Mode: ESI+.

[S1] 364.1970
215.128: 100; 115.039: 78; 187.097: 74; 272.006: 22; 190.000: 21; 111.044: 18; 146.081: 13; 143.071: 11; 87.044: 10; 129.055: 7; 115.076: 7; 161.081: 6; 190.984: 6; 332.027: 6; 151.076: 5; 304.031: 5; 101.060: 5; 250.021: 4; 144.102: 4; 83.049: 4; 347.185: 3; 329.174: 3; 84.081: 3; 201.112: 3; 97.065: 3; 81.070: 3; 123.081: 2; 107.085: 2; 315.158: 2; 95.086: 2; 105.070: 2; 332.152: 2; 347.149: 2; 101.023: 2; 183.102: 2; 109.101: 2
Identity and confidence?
C16H30NO8+; most likely C16H26O8 as [M+NH4]+. No structure assigned. Confidence 0.96. It comes off at 8.8 min.
Annotated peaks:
215.128 C11H19O4+
187.097 C9H15O4+
161.081 C7H13O4+
151.076 C9H11O2+
143.071 C7H11O3+
129.055 C6H9O3+
115.076 C6H11O2+
115.039 C5H7O3+
111.044 C6H7O2+
101.060 C5H9O2+
87.044 C4H7O2+

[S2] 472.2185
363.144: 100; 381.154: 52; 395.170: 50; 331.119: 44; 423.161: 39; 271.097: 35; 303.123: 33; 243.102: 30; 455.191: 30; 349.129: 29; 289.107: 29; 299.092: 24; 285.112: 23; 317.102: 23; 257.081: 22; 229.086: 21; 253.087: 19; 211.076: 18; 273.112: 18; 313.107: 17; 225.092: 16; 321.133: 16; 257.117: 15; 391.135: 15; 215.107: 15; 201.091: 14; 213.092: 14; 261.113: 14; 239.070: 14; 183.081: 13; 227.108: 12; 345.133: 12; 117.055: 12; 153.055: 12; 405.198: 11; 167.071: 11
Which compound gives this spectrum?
C22H34NO10+; most likely C22H30O10 as [M+NH4]+. No structure assigned. Confidence 0.98. It comes off at 8.9 min.
Annotated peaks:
455.191 C22H31O10+ (NH3 lost)
395.170 C20H27O8+ (C2H7NO2 lost)
381.154 C19H25O8+ (C3H9NO2 lost)
363.144 C19H23O7+
345.133 C19H21O6+
321.133 C17H21O6+
261.113 C15H17O4+
257.117 C16H17O3+
257.081 C15H13O4+
253.087 C16H13O3+
243.102 C15H15O3+
239.070 C15H11O3+
229.086 C14H13O3+
225.092 C15H13O2+
215.107 C14H15O2+
213.092 C14H13O2+
211.076 C14H11O2+
201.091 C13H13O2+
183.081 C13H11O+
167.071 C9H11O3+
153.055 C8H9O3+
117.055 C5H9O3+

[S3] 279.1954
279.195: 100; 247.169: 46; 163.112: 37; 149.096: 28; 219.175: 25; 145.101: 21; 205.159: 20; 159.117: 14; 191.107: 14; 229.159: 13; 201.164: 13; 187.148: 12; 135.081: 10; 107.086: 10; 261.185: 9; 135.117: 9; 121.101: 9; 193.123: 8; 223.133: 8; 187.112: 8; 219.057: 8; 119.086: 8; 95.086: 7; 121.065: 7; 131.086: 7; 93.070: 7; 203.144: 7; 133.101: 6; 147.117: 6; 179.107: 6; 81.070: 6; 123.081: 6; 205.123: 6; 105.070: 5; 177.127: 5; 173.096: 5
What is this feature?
The ion is C17H27O3+. Confidence 1.00. It comes off at 8.5 min.
Annotated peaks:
279.195 precursor
261.185 C17H25O2+ (H2O lost)
247.169 C16H23O2+ (CH4O lost)
229.159 C16H21O+ (CH6O2 lost)
223.133 C13H19O3+ (C4H8 lost)
219.175 C15H23O+ (C2H4O2 lost)
205.159 C14H21O+ (C3H6O2 lost)
205.123 C13H17O2+ (C4H10O lost)
203.144 C14H19O+ (C3H8O2 lost)
201.164 C15H21+ (C2H6O3 lost)
193.123 C12H17O2+ (C5H10O lost)
191.107 C12H15O2+ (C5H12O lost)
187.148 C14H19+ (C3H8O3 lost)
179.107 C11H15O2+
177.127 C12H17O+
163.112 C11H15O+
159.117 C12H15+
149.096 C10H13O+
147.117 C11H15+
145.101 C11H13+
135.117 C10H15+
135.081 C9H11O+
133.101 C10H13+
131.086 C10H11+
123.081 C8H11O+
121.101 C9H13+
121.065 C8H9O+
119.086 C9H11+
107.086 C8H11+
105.070 C8H9+
95.086 C7H11+
93.070 C7H9+
81.070 C6H9+

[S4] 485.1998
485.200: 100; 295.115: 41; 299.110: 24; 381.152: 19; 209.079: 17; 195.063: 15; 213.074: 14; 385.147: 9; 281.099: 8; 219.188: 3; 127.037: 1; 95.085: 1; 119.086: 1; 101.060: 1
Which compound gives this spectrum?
C21H34NaO11+; most likely C21H34O11 as [M+Na]+. No structure assigned. Likely class: Carboxylic acids and derivatives. Confidence 1.00. It comes off at 8.5 min.
Ranked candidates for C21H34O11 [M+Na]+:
23% COC(=O)CC(C)OC(=O)CC(C)OC(=O)CC(C)OC(=O)CC(C)OC(=O)CC(C)O (in silico)
77% not listed
Annotated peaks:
485.200 precursor
385.147 C16H26NaO9+
381.152 C17H26NaO8+
299.110 C12H20NaO7+
295.115 C13H20NaO6+
281.099 C12H18NaO6+
213.074 C8H14NaO5+
209.079 C9H14NaO4+
195.063 C8H12NaO4+

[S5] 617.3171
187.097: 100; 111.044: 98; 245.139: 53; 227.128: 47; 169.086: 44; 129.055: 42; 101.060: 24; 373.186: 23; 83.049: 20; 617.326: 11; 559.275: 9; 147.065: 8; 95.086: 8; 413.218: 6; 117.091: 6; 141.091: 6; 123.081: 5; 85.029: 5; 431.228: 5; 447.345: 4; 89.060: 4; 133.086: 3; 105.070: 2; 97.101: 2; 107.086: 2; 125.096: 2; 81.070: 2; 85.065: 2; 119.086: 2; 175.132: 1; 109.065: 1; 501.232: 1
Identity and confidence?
The ion is C30H49O13+. Confidence 0.97. It comes off at 9.0 min.
Annotated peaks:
559.275 C27H43O12+ (C3H6O lost)
431.228 C21H35O9+
413.218 C21H33O8+
373.186 C18H29O8+
245.139 C12H21O5+
227.128 C12H19O4+
187.097 C9H15O4+
169.086 C9H13O3+
147.065 C6H11O4+
141.091 C8H13O2+
129.055 C6H9O3+
123.081 C8H11O+
117.091 C6H13O2+
111.044 C6H7O2+
101.060 C5H9O2+
95.086 C7H11+
85.029 C4H5O2+
83.049 C5H7O+

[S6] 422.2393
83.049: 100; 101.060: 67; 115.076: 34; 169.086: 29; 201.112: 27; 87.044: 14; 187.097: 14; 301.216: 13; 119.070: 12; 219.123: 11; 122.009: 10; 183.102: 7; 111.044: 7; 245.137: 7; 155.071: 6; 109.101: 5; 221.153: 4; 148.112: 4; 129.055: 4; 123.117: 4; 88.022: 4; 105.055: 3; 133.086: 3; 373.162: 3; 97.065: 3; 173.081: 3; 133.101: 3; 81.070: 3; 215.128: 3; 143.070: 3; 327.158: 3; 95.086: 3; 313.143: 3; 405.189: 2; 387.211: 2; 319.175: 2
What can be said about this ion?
C19H36NO9+; most likely C19H32O9 as [M+NH4]+. No structure assigned. Confidence 0.92. It comes off at 8.9 min.
Annotated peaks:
221.153 C14H21O2+
219.123 C10H19O5+
201.112 C10H17O4+
187.097 C9H15O4+
183.102 C10H15O3+
169.086 C9H13O3+
155.071 C8H11O3+
119.070 C5H11O3+
115.076 C6H11O2+
111.044 C6H7O2+
109.101 C8H13+
101.060 C5H9O2+
87.044 C4H7O2+
83.049 C5H7O+

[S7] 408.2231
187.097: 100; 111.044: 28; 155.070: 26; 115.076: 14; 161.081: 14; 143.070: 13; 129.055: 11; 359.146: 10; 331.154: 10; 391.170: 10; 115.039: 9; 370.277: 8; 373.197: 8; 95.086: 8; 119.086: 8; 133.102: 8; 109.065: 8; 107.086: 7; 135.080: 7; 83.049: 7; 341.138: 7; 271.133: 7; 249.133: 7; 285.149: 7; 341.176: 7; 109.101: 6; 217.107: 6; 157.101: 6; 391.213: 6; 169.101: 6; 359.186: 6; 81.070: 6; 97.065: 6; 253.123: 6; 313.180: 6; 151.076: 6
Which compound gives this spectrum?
C18H34NO9+; most likely C18H30O9 as [M+NH4]+. No structure assigned. Likely class: Carboxylic acids and derivatives. Confidence 0.95. It comes off at 8.5 min.
Annotated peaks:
249.133 C11H21O6+
217.107 C10H17O5+
187.097 C9H15O4+
169.101 C13H13+
161.081 C7H13O4+
157.101 C12H13+
155.070 C8H11O3+
151.076 C9H11O2+
143.070 C7H11O3+
135.080 C9H11O+
133.102 C10H13+
129.055 C6H9O3+
119.086 C9H11+
115.076 C6H11O2+
115.039 C5H7O3+
111.044 C6H7O2+
109.101 C8H13+
109.065 C7H9O+
107.086 C8H11+
97.065 C6H9O+
95.086 C7H11+
83.049 C5H7O+
81.070 C6H9+

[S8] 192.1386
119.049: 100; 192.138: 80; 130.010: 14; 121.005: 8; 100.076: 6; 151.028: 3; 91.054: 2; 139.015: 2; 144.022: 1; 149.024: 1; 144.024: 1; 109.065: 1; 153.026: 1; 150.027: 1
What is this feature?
The ion is C12H18NO+. Likely class: Benzene and substituted derivatives. Confidence 1.00. It comes off at 8.9 min.
Annotated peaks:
192.138 precursor
119.049 C8H7O+ (C4H11N lost)
100.076 C5H10NO+ (C7H8 lost)

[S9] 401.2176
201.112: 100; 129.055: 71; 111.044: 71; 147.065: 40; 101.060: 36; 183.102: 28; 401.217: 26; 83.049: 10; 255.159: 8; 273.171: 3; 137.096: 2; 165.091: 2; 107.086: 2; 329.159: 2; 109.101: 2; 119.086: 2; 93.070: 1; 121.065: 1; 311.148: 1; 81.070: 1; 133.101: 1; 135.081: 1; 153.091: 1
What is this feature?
The ion is C20H33O8+. Confidence 1.00. It comes off at 8.7 min.
Annotated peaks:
401.217 precursor
255.159 C14H23O4+
201.112 C10H17O4+
183.102 C10H15O3+
147.065 C6H11O4+
129.055 C6H9O3+
111.044 C6H7O2+
101.060 C5H9O2+
83.049 C5H7O+

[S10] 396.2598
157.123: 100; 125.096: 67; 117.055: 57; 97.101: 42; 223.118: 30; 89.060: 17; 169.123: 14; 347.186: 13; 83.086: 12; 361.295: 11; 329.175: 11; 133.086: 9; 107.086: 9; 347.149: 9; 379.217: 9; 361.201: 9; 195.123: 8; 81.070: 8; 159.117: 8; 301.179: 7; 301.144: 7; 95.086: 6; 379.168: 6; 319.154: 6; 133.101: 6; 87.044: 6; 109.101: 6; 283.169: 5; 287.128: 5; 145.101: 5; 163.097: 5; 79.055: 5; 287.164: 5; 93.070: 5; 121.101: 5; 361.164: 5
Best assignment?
C18H38NO8+; most likely C18H34O8 as [M+NH4]+. No structure assigned. Confidence 0.97. It comes off at 8.9 min.
Annotated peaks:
223.118 C9H19O6+
195.123 C8H19O5+
169.123 C10H17O2+
163.097 C7H15O4+
159.117 C12H15+
157.123 C9H17O2+
145.101 C11H13+
133.101 C10H13+
133.086 C6H13O3+
125.096 C8H13O+
121.101 C9H13+
117.055 C5H9O3+
109.101 C8H13+
107.086 C8H11+
97.101 C7H13+
95.086 C7H11+
93.070 C7H9+
89.060 C4H9O2+
87.044 C4H7O2+
83.086 C6H11+
81.070 C6H9+
79.055 C6H7+

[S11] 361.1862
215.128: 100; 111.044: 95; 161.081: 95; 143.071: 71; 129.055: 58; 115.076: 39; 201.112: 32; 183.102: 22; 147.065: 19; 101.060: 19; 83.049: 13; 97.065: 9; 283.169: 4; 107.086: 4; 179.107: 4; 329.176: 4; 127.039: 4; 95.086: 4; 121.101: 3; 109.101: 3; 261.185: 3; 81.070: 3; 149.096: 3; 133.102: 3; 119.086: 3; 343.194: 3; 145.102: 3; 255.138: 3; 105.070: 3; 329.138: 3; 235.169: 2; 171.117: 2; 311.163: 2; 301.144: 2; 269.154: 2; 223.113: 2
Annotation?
C17H29O8+; most likely C17H28O8 as [M+H]+. No structure assigned. Confidence 0.97. It comes off at 8.8 min.
Annotated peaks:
215.128 C11H19O4+
201.112 C10H17O4+
183.102 C10H15O3+
161.081 C7H13O4+
147.065 C6H11O4+
143.071 C7H11O3+
129.055 C6H9O3+
115.076 C6H11O2+
111.044 C6H7O2+
107.086 C8H11+
101.060 C5H9O2+
97.065 C6H9O+
83.049 C5H7O+

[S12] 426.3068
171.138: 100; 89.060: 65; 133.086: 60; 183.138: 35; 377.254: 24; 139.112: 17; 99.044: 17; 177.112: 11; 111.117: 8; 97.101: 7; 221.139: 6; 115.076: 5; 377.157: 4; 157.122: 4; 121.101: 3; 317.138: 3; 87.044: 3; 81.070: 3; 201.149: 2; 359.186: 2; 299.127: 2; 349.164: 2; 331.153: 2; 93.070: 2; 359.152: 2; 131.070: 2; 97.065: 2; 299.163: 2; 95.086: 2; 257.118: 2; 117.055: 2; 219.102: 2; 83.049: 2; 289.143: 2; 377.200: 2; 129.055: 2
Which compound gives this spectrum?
C20H44NO8+; most likely C20H40O8 as [M+NH4]+. No structure assigned. Confidence 0.99. It comes off at 8.9 min.
Annotated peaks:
377.254 C19H37O7+ (CH7NO lost)
221.139 C10H21O5+
183.138 C11H19O2+
177.112 C8H17O4+
171.138 C10H19O2+
139.112 C9H15O+
133.086 C6H13O3+
115.076 C6H11O2+
111.117 C8H15+
99.044 C5H7O2+
97.101 C7H13+
89.060 C4H9O2+

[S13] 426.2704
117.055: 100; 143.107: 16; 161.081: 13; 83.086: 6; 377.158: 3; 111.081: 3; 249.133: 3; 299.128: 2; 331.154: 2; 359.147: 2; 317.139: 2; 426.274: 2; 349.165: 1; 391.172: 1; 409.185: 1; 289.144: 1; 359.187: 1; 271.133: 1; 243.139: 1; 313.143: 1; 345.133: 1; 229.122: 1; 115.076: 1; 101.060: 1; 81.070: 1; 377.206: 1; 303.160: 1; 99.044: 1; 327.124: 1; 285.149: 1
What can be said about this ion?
C19H40NO9+; most likely C19H36O9 as [M+NH4]+. No structure assigned. Confidence 0.94. It comes off at 8.6 min.
Ranked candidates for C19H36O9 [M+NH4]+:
11% COC(=O)CCCCCCOCCOCCOCCOCCOCC(=O)OC (in silico)
89% not listed
Annotated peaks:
426.274 precursor
161.081 C7H13O4+
143.107 C8H15O2+
117.055 C5H9O3+
83.086 C6H11+

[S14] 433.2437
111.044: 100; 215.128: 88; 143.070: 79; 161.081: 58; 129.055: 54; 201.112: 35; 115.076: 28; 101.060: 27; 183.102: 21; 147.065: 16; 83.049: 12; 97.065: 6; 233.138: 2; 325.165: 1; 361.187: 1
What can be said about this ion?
C21H37O9+; most likely C21H36O9 as [M+H]+. No structure assigned. Confidence 0.75. It comes off at 8.8 min.
Annotated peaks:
215.128 C11H19O4+
201.112 C10H17O4+
183.102 C10H15O3+
161.081 C7H13O4+
147.065 C6H11O4+
143.070 C7H11O3+
129.055 C6H9O3+
115.076 C6H11O2+
111.044 C6H7O2+
101.060 C5H9O2+
97.065 C6H9O+
83.049 C5H7O+

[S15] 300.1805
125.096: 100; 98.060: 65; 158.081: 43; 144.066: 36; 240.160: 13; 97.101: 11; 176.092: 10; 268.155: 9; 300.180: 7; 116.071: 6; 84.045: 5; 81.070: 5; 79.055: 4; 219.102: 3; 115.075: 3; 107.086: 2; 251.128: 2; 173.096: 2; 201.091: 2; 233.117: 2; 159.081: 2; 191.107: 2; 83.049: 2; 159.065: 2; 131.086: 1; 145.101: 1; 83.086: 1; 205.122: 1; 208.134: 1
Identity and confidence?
The ion is C15H26NO5+. Likely class: Carboxylic acids and derivatives. Confidence 1.00. It comes off at 8.9 min.
Annotated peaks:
300.180 precursor
268.155 C14H22NO4+ (CH4O lost)
240.160 C13H22NO3+ (C2H4O2 lost)
176.092 C7H14NO4+
158.081 C7H12NO3+
144.066 C6H10NO3+
125.096 C8H13O+
116.071 C5H10NO2+
98.060 C5H8NO+
97.101 C7H13+
84.045 C4H6NO+
81.070 C6H9+
79.055 C6H7+

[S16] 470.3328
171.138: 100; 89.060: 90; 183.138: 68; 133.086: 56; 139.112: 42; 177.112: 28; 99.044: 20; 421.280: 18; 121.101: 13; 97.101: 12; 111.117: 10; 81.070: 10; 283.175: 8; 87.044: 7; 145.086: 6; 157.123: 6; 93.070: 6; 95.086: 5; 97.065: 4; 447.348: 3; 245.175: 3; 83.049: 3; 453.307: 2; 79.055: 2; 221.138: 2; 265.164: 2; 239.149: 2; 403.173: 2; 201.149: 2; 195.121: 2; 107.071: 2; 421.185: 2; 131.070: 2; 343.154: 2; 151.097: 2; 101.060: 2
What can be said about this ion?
C22H48NO9+; most likely C22H44O9 as [M+NH4]+. No structure assigned. Likely class: Fatty Acyls. Confidence 0.99. It comes off at 8.5 min.
Annotated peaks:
421.280 C21H41O8+ (CH7NO lost)
283.175 C12H27O7+
183.138 C11H19O2+
177.112 C8H17O4+
171.138 C10H19O2+
157.123 C9H17O2+
145.086 C7H13O3+
139.112 C9H15O+
133.086 C6H13O3+
121.101 C9H13+
111.117 C8H15+
99.044 C5H7O2+
97.101 C7H13+
95.086 C7H11+
93.070 C7H9+
89.060 C4H9O2+
87.044 C4H7O2+
81.070 C6H9+

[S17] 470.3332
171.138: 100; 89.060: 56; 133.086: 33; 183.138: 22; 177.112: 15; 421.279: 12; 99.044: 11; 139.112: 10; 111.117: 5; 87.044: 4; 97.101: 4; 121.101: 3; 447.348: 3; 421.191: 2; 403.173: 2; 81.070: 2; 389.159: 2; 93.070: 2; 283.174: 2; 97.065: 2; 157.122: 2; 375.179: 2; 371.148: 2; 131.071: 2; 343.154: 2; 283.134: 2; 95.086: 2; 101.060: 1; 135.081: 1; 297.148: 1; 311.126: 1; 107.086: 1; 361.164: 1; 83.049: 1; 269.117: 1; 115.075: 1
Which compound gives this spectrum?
C22H48NO9+; most likely C22H44O9 as [M+NH4]+. No structure assigned. Confidence 0.99. It comes off at 9.0 min.
Annotated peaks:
421.279 C21H41O8+ (CH7NO lost)
183.138 C11H19O2+
177.112 C8H17O4+
171.138 C10H19O2+
139.112 C9H15O+
133.086 C6H13O3+
111.117 C8H15+
99.044 C5H7O2+
97.101 C7H13+
89.060 C4H9O2+
87.044 C4H7O2+

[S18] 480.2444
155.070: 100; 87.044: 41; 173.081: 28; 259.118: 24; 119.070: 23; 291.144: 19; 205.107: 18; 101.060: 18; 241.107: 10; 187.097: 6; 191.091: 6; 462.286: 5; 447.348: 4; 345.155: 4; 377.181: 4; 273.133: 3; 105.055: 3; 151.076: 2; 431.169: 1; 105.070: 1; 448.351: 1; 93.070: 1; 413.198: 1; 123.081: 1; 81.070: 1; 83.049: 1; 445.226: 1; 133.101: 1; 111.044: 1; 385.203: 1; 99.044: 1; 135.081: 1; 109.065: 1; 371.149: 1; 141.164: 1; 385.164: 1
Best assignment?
C21H38NO11+; most likely C21H34O11 as [M+NH4]+. No structure assigned. Likely class: Carboxylic acids and derivatives. Confidence 0.99. It comes off at 8.5 min.
Ranked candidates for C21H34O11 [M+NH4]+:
18% COC(=O)CC(C)OC(=O)CC(C)OC(=O)CC(C)OC(=O)CC(C)OC(=O)CC(C)O (in silico)
82% not listed
Annotated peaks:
377.181 C17H29O9+
345.155 C16H25O8+
291.144 C13H23O7+
259.118 C12H19O6+
241.107 C12H17O5+
205.107 C9H17O5+
191.091 C8H15O5+
187.097 C9H15O4+
173.081 C8H13O4+
155.070 C8H11O3+
119.070 C5H11O3+
101.060 C5H9O2+
87.044 C4H7O2+

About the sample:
Source given for the study: environmental samples
Instrument: Q Exactive
Extract: solid-phase extraction (PPL)
Setting: coral reef, Moorea
Material: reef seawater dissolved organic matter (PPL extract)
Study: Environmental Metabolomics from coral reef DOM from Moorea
